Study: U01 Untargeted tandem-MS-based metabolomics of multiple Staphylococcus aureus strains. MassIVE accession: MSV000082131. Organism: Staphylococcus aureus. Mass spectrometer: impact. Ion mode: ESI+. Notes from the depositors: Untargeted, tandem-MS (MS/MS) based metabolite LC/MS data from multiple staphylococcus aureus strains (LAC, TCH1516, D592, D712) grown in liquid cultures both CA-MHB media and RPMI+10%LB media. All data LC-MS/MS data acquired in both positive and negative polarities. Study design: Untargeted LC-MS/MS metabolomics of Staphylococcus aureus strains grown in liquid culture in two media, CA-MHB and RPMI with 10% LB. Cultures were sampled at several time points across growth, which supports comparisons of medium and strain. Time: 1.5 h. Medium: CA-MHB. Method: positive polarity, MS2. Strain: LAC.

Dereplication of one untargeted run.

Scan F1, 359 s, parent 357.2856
114.1027	10	C5H12N3+
116.0688	32	C5H10NO2+
130.0985	13
158.0915	64	C6H12N3O2+
175.1189	55
183.1752	10
254.2476	10	C16H32NO+
298.2366	28	C17H32NO3+ (CH5N3 lost)
340.2585	25	C18H34N3O3+ (NH3 lost)
357.2867	100	C18H37N4O3+ (precursor)
Result: Level 3: C18H36N4O3 | [M+H]+ | Arg-C12:0 or isomer | CCCCCCCCCCCC(=O)NC(CCCN=C(N)N)C(=O)O Branching and double-bond position are not determined by this spectrum.

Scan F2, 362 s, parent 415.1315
171.0437	100
171.0777	3
172.0467	12
181.0643	15
182.0621	6	C9H12NOS+
199.0749	99
200.0785	14
228.0645	4
239.1169	5	C15H15N2O+
256.0967	17
Result: nafcillin, C21H22N2O5S, [M+H]+, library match (level 2). SMILES CCOc1ccc2ccccc2c1C(=O)NC1C(=O)N2C1SC(C)(C)C2C(=O)O

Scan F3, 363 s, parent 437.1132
171.0407	13	C9H8NaO2+
182.0072	8	C7H4NO5+
182.0282	19
199.0785	30	C10H15O2S+
244.0607	7
261.0985	18
278.0788	100
319.1071	12
331.1377	11	C19H20N2NaO2+
365.1347	14	C20H22NaO5+ (CN2S lost)
Result: Ion formula C21H22N2NaO5S+; adduct and structure open. Estimated probability 1.00.

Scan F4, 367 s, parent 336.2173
91.0512	6
95.0478	6	C6H7O+
119.0505	21
123.0443	31	C7H7O2+
136.0751	100	C8H10NO+ tyrosine immonium
137.0782	4
147.0440	13	C9H7O2+
165.0561	36
182.0820	15
226.1624	3
Result: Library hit: C10:0 N-Acyl Tyrosine; C19H29NO4; [M+H]+; CCCCCCCCCC(=O)NC(Cc1ccc(O)cc1)C(=O)O.

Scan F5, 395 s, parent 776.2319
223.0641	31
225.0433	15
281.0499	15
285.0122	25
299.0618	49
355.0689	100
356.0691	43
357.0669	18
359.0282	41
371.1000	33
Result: Not annotated.

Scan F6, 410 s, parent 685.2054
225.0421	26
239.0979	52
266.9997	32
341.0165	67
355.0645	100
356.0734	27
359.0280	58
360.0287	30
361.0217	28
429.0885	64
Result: Not annotated.

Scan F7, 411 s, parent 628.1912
223.0619	42
225.0459	20
266.9963	18	C7H7O11+
281.0494	14	C9H13O10+
285.0101	47
299.0619	49
355.0697	100	C8H19O15+
356.0685	23
359.0277	22
371.1017	16
Result: Formula only (level 4): ion C27H34NO16+; adduct uncertain.
